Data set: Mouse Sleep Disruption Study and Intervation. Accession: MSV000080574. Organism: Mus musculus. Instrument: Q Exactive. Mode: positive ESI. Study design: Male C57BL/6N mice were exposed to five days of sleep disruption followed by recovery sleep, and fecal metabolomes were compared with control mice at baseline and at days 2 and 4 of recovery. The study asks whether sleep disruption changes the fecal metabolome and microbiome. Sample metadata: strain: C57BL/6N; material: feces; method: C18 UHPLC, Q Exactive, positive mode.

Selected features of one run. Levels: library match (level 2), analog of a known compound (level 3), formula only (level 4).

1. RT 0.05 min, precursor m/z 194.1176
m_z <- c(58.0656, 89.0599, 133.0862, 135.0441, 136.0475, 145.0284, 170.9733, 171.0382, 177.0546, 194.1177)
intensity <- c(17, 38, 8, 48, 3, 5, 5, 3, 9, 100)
assignment <- c("C3H8N+ loss of C8H8O2", NA, NA, "C8H7O2+ loss of C3H9N", NA, NA, NA, NA, NA, "C11H16NO2+ (precursor)")
Annotation: Ion formula C11H16NO2+; adduct and structure open.
Ranked candidates for C11H16NO2 [M]+: (4-carboxyphenyl)methyl-trimethylazanium, C[N+](C)(C)Cc1ccc(C(=O)O)cc1 0.10; not listed 0.90

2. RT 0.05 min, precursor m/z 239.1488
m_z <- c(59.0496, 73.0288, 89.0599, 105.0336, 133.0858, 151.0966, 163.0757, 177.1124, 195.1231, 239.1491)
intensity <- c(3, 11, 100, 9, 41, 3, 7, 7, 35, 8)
assignment <- c(NA, "C3H5O2+ loss of C7H18O4", "C4H9O2+ loss of C6H14O4", "C7H5O+ loss of C3H18O5", "C6H13O3+ loss of C4H10O3", NA, NA, "C8H17O4+ loss of C2H6O2", "C8H19O5+ loss of C2H4O", "C10H23O6+ (precursor)")
Annotation: Ion formula C10H23O6+; adduct and structure open. Class: Organooxygen compounds. Possibly formed in the source.

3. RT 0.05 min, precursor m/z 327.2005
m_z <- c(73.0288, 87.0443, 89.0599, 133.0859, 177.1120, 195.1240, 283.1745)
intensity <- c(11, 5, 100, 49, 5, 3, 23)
assignment <- c("C3H5O2+", "C4H7O2+", "C4H9O2+ (piece *CCOCCO)", "C6H13O3+ (piece *CCOCCOCCO)", "C8H17O4+ (piece *CCOCCOCCOCCO)", NA, "C12H27O7+ loss of C2H4O")
Annotation: heptaethylene glycol, OCCOCCOCCOCCOCCOCCOCCO; C14H30O8, [M+H]+. No standard was run. Class: Organooxygen compounds.
Ranked candidates for C14H30O8 [M+H]+: heptaethylene glycol, OCCOCCOCCOCCOCCOCCOCCO 0.99; not listed 0.01

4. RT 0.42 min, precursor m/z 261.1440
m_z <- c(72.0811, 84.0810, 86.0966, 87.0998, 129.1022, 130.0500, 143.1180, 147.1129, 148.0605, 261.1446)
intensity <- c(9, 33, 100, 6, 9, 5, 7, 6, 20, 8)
assignment <- c("C4H10N+ loss of C7H11NO5", "C5H10N+ loss of C6H11NO5", "C5H12N+ loss of C6H9NO5", NA, NA, "C5H8NO3+ loss of C6H13NO2", "C7H15N2O+ loss of C4H6O4", "C6H15N2O2+ loss of C5H6O3", "C5H10NO4+ loss of C6H11NO", "C11H21N2O5+ (precursor)")
Annotation: [M+H]+, C11H20N2O5, N(C(=O)C(N)CC(C)C)C(CCC(=O)O)C(=O)O, Leu-Glu [level 2] Regioisomers cannot be ruled out by MS2. Compound class: Carboxylic acids and derivatives.

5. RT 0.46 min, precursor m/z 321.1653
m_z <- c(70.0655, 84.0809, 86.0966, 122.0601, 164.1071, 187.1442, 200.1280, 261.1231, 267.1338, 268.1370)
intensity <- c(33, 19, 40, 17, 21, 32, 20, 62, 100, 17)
assignment <- c("C4H8N+", "C5H10N+", "C5H12N+", "C7H8NO+ loss of C6H17NO6", "C10H14NO+ loss of C3H11NO6", "C9H19N2O2+ loss of C4H6O5", "C10H18NO3+ loss of C3H7NO4", NA, "C13H19N2O4+ loss of 3 H2O", NA)
Annotation: C13H25N2O7+; most likely C13H24N2O7 as [M+H]+. No structure assigned.

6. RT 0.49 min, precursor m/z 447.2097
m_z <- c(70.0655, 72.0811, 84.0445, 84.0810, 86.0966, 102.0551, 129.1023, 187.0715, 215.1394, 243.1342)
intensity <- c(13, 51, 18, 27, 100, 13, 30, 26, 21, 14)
assignment <- c("C4H8N+", "C4H10N+", "C4H6NO+", "C5H10N+", "C5H12N+", "C4H8NO2+", NA, "C7H11N2O4+", "C10H19N2O3+", "C11H19N2O4+")
Annotation: C18H31N4O9+; most likely C18H30N4O9 as [M+H]+. No structure assigned. Class: Polypeptides.

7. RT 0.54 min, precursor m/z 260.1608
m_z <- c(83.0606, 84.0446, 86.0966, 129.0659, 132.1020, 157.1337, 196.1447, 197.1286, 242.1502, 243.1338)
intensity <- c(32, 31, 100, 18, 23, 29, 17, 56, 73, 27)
assignment <- c("C4H7N2+ loss of C7H15NO4", "C4H6NO+ loss of C7H16N2O3", "C5H12N+ loss of C6H10N2O4", "C5H9N2O2+ loss of C6H13NO2", "C6H14NO2+ loss of C5H8N2O2", "C8H17N2O+ loss of C3H5NO3", "C10H18N3O+ loss of CH2O2 + H2O", "C10H17N2O2+ loss of CH5NO2", "C11H20N3O3+ loss of H2O", "C11H19N2O4+ loss of NH3")
Annotation: C11H22N3O4+; most likely C11H21N3O4 as [M+H]+. No structure assigned. Class: Carboxylic acids and derivatives.
Ranked candidates for C11H21N3O4 [M+H]+: Gln-Ile, CCC(C)C(NC(=O)C(N)CCC(N)=O)C(=O)O 0.10; Gln-Leu, CC(C)CC(NC(=O)C(N)CCC(N)=O)C(=O)O 0.06; not listed 0.84

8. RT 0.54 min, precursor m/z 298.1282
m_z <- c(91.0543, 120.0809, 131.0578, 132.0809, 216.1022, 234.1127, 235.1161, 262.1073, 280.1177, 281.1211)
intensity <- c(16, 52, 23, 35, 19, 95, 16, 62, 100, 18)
assignment <- c("C7H7+", NA, NA, "C9H10N+ loss of C5H10O6", "C13H14NO2+ loss of CH6O4", "C13H16NO3+ loss of CH2O2 + H2O", NA, "C14H16NO4+ loss of 2 H2O", "C14H18NO5+ loss of H2O", NA)
Annotation: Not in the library, but it fragments like a known compound (O=CC(NC(Cc1ccccc1)C(=O)O)C(O)C(O)C(O)CO) offset by -30.0106 = -CH2O. Formula C14H19NO6, [M+H]+. The link is tentative.

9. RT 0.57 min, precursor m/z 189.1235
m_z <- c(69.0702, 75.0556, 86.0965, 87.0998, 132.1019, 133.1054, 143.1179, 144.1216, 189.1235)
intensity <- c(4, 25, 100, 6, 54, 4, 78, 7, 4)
assignment <- c("C5H9+ loss of C3H8N2O3", "C2H7N2O+ loss of C6H10O2", "C5H12N+ loss of C3H5NO3", NA, "C6H14NO2+ loss of C2H3NO", NA, "C7H15N2O+ loss of CH2O2", NA, "C8H17N2O3+ (precursor)")
Annotation: C8H17N2O3+; most likely C8H16N2O3 as [M+H]+. No structure assigned. Class: Carboxylic acids and derivatives.
Ranked candidates for C8H16N2O3 [M+H]+: Gly-Ile, CCC(C)C(NC(=O)CN)C(=O)O 0.15; Gly-Leu, CC(C)CC(NC(=O)CN)C(=O)O 0.12; not listed 0.73

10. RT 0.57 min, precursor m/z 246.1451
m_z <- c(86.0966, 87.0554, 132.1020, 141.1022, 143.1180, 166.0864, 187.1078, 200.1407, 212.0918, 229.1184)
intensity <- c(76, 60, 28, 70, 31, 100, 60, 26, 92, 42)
assignment <- c("C5H12N+ loss of C5H8N2O4", "C3H7N2O+ loss of C7H13NO3", "C6H14NO2+ loss of C4H6N2O2", "C7H13N2O+ loss of C3H7NO3", "C7H15N2O+ loss of C3H5NO3", "C9H12NO2+ loss of CH8N2O2", "C8H15N2O3+ loss of C2H5NO", "C9H18N3O2+ loss of CH2O2", NA, "C10H17N2O4+ loss of NH3")
Annotation: C10H20N3O4+; most likely C10H19N3O4 as [M+H]+. No structure assigned. Class: Carboxylic acids and derivatives.
Ranked candidates for C10H19N3O4 [M+H]+: Asparaginyl-Isoleucine, CCC(C)C(NC(=O)C(N)CC(N)=O)C(=O)O 0.18; Asn-Leu, CC(C)CC(NC(=O)C(N)CC(N)=O)C(=O)O 0.04; not listed 0.78

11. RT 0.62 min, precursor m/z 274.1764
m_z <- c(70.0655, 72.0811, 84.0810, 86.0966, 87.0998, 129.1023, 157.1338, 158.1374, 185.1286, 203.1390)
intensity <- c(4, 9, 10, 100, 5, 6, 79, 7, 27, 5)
assignment <- c("C4H8N+", "C4H10N+", "C5H10N+ loss of C7H14N2O4", "C5H12N+ loss of C7H12N2O4", NA, NA, "C8H17N2O+ loss of C4H7NO3", NA, "C9H17N2O2+ loss of C3H7NO2", "C9H19N2O3+ loss of C3H5NO")
Annotation: C12H24N3O4+; most likely C12H23N3O4 as [M+H]+. No structure assigned. Class: Polypeptides.
Ranked candidates for C12H23N3O4 [M+H]+: Ile-Ala-Ala, CCC(C)C(N)C(=O)NC(C)C(=O)NC(C)C(=O)O 0.15; Leu-Ala-Ala, CC(C)CC(N)C(=O)NC(C)C(=O)NC(C)C(=O)O 0.11; not listed 0.74

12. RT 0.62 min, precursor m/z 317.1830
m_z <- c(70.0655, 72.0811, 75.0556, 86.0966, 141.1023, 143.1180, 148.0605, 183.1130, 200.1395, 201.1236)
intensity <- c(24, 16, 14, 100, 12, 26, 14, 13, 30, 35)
assignment <- c("C4H8N+", "C4H10N+", "C2H7N2O+", "C5H12N+", "C7H13N2O+ loss of C6H12N2O4", "C7H15N2O+ loss of C6H10N2O4", "C5H10NO4+ loss of C8H15N3O", "C9H15N2O2+ loss of C4H10N2O3", "C9H18N3O2+ loss of C4H7NO3", "C9H17N2O3+ loss of C4H8N2O2")
Annotation: C13H25N4O5+; most likely C13H24N4O5 as [M+H]+. No structure assigned.

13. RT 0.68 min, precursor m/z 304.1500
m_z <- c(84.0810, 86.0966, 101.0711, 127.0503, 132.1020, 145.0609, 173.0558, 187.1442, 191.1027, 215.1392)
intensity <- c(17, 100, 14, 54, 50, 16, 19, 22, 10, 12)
assignment <- c("C5H10N+", "C5H12N+", "C4H9N2O+", "C5H7N2O2+ loss of C7H15NO4", "C6H14NO2+ loss of C6H8N2O4", "C5H9N2O3+ loss of C7H13NO3", "C6H9N2O4+ loss of C6H13NO2", "C9H19N2O2+ loss of C3H3NO4", "C7H15N2O4+ loss of C5H7NO2", "C10H19N2O3+ loss of C2H3NO3")
Annotation: C12H22N3O6+; most likely C12H21N3O6 as [M+H]+. No structure assigned.
Ranked candidates for C12H21N3O6 [M+H]+: Gly-Asp-Ile, CCC(C)C(NC(=O)C(CC(=O)O)NC(=O)CN)C(=O)O 0.09; Gly-Asp-Leu, CC(C)CC(NC(=O)C(CC(=O)O)NC(=O)CN)C(=O)O 0.06; Asp-Gly-Leu, CC(C)CC(NC(=O)CNC(=O)C(N)CC(=O)O)C(=O)O 0.03; not listed 0.82

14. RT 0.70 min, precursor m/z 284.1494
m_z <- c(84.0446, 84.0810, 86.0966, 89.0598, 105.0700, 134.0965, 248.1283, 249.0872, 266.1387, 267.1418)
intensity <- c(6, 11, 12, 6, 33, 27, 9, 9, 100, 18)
assignment <- c("C4H6NO+", "C5H10N+", "C5H12N+ loss of C9H10O5", "C4H9O2+ loss of C10H13NO3", "C8H9+ loss of C6H13NO5", "C9H12N+ loss of C5H10O5", "C14H18NO3+ loss of 2 H2O", NA, "C14H20NO4+ loss of H2O", NA)
Annotation: C14H22NO5+; most likely C14H21NO5 as [M+H]+. No structure assigned.

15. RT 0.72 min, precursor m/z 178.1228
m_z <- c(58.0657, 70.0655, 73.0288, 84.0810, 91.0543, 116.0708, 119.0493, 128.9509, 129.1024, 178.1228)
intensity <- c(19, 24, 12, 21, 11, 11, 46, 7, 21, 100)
assignment <- c("C3H8N+ loss of C8H8O", "C4H8N+ loss of C7H8O", NA, "C5H10N+ loss of C6H6O", "C7H7+ loss of C4H9NO", NA, "C8H7O+ loss of C3H9N", NA, NA, "C11H16NO+ (precursor)")
Annotation: Ion formula C11H16NO+; adduct and structure open.
Ranked candidates for C11H16NO [M]+: (2-formylphenyl)methyl-trimethylazanium, C[N+](C)(C)Cc1ccccc1C=O 0.38; (3-formylphenyl)methyl-trimethylazanium, C[N+](C)(C)Cc1cccc(C=O)c1 0.18; trimethyl(phenacyl)azanium, C[N+](C)(C)CC(=O)c1ccccc1 0.08; (4-formylphenyl)methyl-trimethylazanium, C[N+](C)(C)Cc1ccc(C=O)cc1 0.05; not listed 0.31

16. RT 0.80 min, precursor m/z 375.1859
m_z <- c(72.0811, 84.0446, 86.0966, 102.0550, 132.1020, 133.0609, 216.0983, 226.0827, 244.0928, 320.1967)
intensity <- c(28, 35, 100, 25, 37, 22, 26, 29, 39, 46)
assignment <- c("C4H10N+", "C4H6NO+", "C5H12N+", "C4H8NO2+", "C6H14NO2+", "C4H9N2O3+", "C8H14N3O4+ loss of C7H13NO3", "C9H12N3O4+ loss of C6H15NO3", "C9H14N3O5+ loss of C6H13NO2", NA)
Annotation: C15H27N4O7+; most likely C15H26N4O7 as [M+H]+. No structure assigned.
Ranked candidates for C15H26N4O7 [M+H]+: Asn-Glu-Ile, CCC(C)C(NC(=O)C(CCC(=O)O)NC(=O)C(N)CC(N)=O)C(=O)O 0.09; Asn-Glu-Leu, CC(C)CC(NC(=O)C(CCC(=O)O)NC(=O)C(N)CC(N)=O)C(=O)O 0.06; not listed 0.85

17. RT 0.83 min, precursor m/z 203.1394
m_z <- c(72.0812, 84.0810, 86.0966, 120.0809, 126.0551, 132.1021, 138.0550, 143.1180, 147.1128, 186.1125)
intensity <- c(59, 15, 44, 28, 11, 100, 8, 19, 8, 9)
assignment <- c("C4H10N+ loss of C5H9NO3", "C5H10N+ loss of C4H9NO3", "C5H12N+ loss of C4H7NO3", NA, "C6H8NO2+ loss of C3H11NO", "C6H14NO2+ loss of C3H5NO", NA, "C7H15N2O+ loss of C2H4O2", NA, NA)
Annotation: Level 3: related to the [M+H]+ ion of Gly-Ile, CCC(C)C(NC(=O)CN)C(=O)O, with +CH2 (+14.0157 Da). So [M+H]+ of C9H18N2O3. The link is tentative.

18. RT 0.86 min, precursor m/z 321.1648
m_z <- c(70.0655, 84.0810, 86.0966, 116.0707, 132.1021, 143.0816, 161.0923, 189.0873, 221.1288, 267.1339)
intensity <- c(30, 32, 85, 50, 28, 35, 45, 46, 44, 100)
assignment <- c("C4H8N+", "C5H10N+", "C5H12N+", "C5H10NO2+", "C6H14NO2+ loss of C7H11NO5", "C6H11N2O2+ loss of C7H14O5", "C6H13N2O3+ loss of C7H12O4", "C7H13N2O4+ loss of C6H12O3", "C12H17N2O2+ loss of CH8O5", "C13H19N2O4+ loss of 3 H2O")
Annotation: C13H25N2O7+; most likely C13H24N2O7 as [M+H]+. No structure assigned.

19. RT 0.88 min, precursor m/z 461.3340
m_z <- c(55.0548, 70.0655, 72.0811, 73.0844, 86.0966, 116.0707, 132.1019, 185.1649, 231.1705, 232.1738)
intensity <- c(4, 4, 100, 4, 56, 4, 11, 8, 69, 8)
assignment <- c(NA, "C4H8N+", "C4H10N+", NA, "C5H12N+", NA, "C6H14NO2+", "C10H21N2O+", "C11H23N2O3+", NA)
Annotation: Ion formula C22H45N4O6+; adduct and structure open. Class: Carboxylic acids and derivatives.

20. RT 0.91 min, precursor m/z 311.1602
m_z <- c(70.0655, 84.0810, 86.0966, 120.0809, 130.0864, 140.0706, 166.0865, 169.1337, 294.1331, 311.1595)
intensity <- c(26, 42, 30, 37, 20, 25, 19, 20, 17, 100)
assignment <- c("C4H8N+", "C5H10N+", "C5H12N+", NA, "C6H12NO2+ loss of C9H11NO3", "C7H10NO2+ loss of C8H13NO3", "C9H12NO2+ loss of C6H11NO3", "C9H17N2O+ loss of C6H6O4", "C15H20NO5+ loss of NH3", "C15H23N2O5+ (precursor)")
Annotation: Tentative composition C15H23N2O5+.

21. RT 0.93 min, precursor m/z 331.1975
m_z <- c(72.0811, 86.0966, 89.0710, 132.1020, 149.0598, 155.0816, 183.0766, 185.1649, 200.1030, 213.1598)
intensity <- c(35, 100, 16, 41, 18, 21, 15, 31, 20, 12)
assignment <- c("C4H10N+", "C5H12N+", "C3H9N2O+", "C6H14NO2+ loss of C8H13N3O3", "C9H9O2+ loss of C5H18N4O3", "C7H11N2O2+ loss of C7H16N2O3", "C8H11N2O3+ loss of C6H16N2O2", "C10H21N2O+ loss of C4H6N2O4", "C8H14N3O3+ loss of C6H13NO2", "C11H21N2O2+ loss of C3H6N2O3")
Annotation: C14H27N4O5+; most likely C14H26N4O5 as [M+H]+. No structure assigned.
Ranked candidates for C14H26N4O5 [M+H]+: Gln-Ala-Ile, CCC(C)C(NC(=O)C(C)NC(=O)C(N)CCC(N)=O)C(=O)O 0.06; Gln-Ala-Leu, CC(C)CC(NC(=O)C(C)NC(=O)C(N)CCC(N)=O)C(=O)O 0.05; not listed 0.89

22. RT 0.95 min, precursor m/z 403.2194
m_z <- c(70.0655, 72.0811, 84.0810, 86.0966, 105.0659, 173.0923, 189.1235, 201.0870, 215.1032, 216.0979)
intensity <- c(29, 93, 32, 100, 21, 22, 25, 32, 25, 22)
assignment <- c("C4H8N+", "C4H10N+", "C5H10N+", "C5H12N+", "C3H9N2O2+", "C7H13N2O3+", "C8H17N2O3+", "C8H13N2O4+", "C9H15N2O4+ loss of C8H16N2O3", "C8H14N3O4+ loss of C9H17NO3")
Annotation: C17H31N4O7+; most likely C17H30N4O7 as [M+H]+. No structure assigned. Class: Polypeptides.

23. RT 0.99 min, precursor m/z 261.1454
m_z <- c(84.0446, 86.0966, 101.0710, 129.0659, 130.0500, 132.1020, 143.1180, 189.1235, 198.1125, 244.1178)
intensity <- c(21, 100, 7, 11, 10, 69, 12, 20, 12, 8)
assignment <- c("C4H6NO+ loss of C7H15NO4", "C5H12N+ loss of C6H9NO5", NA, NA, "C5H8NO3+ loss of C6H13NO2", "C6H14NO2+ loss of C5H7NO3", NA, NA, "C10H16NO3+ loss of CH5NO2", "C11H18NO5+ loss of NH3")
Annotation: [M+H]+ of C11H20N2O5. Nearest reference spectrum gamma-Glutamylleucine, CC(C)CC(NC(=O)CCC(N)C(=O)O)C(=O)O; the fit is partial, so an isomer is as likely. Compound class: Organic acids and derivatives > Carboxylic acids and derivatives.

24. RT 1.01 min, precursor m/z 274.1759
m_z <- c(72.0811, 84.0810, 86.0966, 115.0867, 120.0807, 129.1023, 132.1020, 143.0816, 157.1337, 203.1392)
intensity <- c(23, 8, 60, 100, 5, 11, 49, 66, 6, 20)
assignment <- c(NA, NA, NA, "C5H11N2O+ loss of C7H13NO3", NA, NA, "C6H14NO2+ loss of C6H10N2O2", "C6H11N2O2+ loss of C6H13NO2", "C8H17N2O+ loss of C4H7NO3", "C9H19N2O3+ loss of C3H5NO")
Annotation: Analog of Ala-Ala-Ala (CC(N)C(=O)NC(C)C(=O)NC(C)C(=O)O); mass difference +42.0470, +C3H6. Formula C12H23N3O4, [M+H]+. The link is tentative.

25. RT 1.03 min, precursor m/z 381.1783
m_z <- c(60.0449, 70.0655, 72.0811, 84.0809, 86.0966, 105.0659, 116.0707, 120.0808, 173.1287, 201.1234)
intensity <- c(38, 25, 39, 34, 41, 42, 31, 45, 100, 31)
assignment <- c("C2H6NO+", "C4H8N+", "C4H10N+", "C5H10N+", "C5H12N+", "C3H9N2O2+", "C5H10NO2+", NA, "C8H17N2O2+", "C9H17N2O3+ loss of C8H8N2O3")
Annotation: C17H25N4O6+; most likely C17H24N4O6 as [M+H]+. No structure assigned. Class: Polypeptides.
Ranked candidates for C17H24N4O6 [M+H]+: Ser-Gln-Phe, NC(=O)CCC(NC(=O)C(N)CO)C(=O)NC(Cc1ccccc1)C(=O)O 0.45; not listed 0.55

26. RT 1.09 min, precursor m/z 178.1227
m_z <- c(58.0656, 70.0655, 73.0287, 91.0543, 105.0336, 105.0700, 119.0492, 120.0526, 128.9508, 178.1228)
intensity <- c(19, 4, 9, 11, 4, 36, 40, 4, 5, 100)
assignment <- c("C3H8N+ loss of C8H8O", "C4H8N+ loss of C7H8O", NA, "C7H7+ loss of C4H9NO", "C7H5O+ loss of C4H11N", "C8H9+ loss of C3H7NO", "C8H7O+ loss of C3H9N", NA, NA, "C11H16NO+ (precursor)")
Annotation: C11H16NO+; most likely C11H15NO as [M+H]+. No structure assigned.
Ranked candidates: Metamfepramone, CC(C(=O)c1ccccc1)N(C)C as [M+H]+ 0.34; [(E)-2-(4-hydroxyphenyl)ethenyl]-trimethylazanium, C[N+](C)(C)C=Cc1ccc(O)cc1 as [M]+ 0.13; 1-(3a,7a-dihydro-1-benzofuran-5-yl)propan-2-amine, CC(N)CC1=CC2C=COC2C=C1 as [M+H]+ 0.04; not listed 0.49

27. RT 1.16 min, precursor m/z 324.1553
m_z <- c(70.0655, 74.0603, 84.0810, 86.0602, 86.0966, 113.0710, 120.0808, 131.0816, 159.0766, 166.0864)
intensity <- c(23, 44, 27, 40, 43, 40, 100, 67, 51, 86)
assignment <- c("C4H8N+", "C3H8NO+", "C5H10N+", "C4H8NO+", "C5H12N+", "C5H9N2O+", NA, "C5H11N2O2+ loss of C10H11NO3", "C6H11N2O3+ loss of C9H11NO2", "C9H12NO2+ loss of C6H10N2O3")
Annotation: Ion formula C15H22N3O5+; adduct and structure open. Class: Carboxylic acids and derivatives. Possibly formed in the source.

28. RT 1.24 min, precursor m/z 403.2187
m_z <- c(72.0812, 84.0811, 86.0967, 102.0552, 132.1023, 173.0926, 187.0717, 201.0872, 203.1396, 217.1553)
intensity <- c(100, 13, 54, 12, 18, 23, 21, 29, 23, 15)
assignment <- c("C4H10N+", "C5H10N+", "C5H12N+", "C4H8NO2+", "C6H14NO2+", "C7H13N2O3+", "C7H11N2O4+", "C8H13N2O4+", "C9H19N2O3+", "C10H21N2O3+ loss of C7H10N2O4")
Annotation: C17H31N4O7+; most likely C17H30N4O7 as [M+H]+. No structure assigned. Class: Polypeptides.

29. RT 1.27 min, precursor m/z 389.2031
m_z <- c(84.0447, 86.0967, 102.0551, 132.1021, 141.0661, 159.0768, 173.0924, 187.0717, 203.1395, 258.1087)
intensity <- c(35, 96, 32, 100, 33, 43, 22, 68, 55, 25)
assignment <- c("C4H6NO+", "C5H12N+", "C4H8NO2+", "C6H14NO2+", "C6H9N2O2+", "C6H11N2O3+", "C7H13N2O3+", "C7H11N2O4+", "C9H19N2O3+ loss of C7H10N2O4", "C10H16N3O5+ loss of C6H13NO2")
Annotation: C16H29N4O7+; most likely C16H28N4O7 as [M+H]+. No structure assigned.

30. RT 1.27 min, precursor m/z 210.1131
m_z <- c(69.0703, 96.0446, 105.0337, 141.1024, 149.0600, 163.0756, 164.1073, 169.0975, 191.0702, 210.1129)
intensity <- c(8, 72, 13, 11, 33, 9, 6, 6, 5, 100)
assignment <- c("C5H9+ loss of C6H7NO3", "C5H6NO+ loss of C6H10O2", "C7H5O+ loss of C4H11NO2", NA, "C9H9O2+ loss of C2H7NO", "C10H11O2+ loss of CH5NO", "C10H14NO+ loss of CH2O2", NA, NA, "C11H16NO3+ (precursor)")
Annotation: Ion formula C11H16NO3+; adduct and structure open.
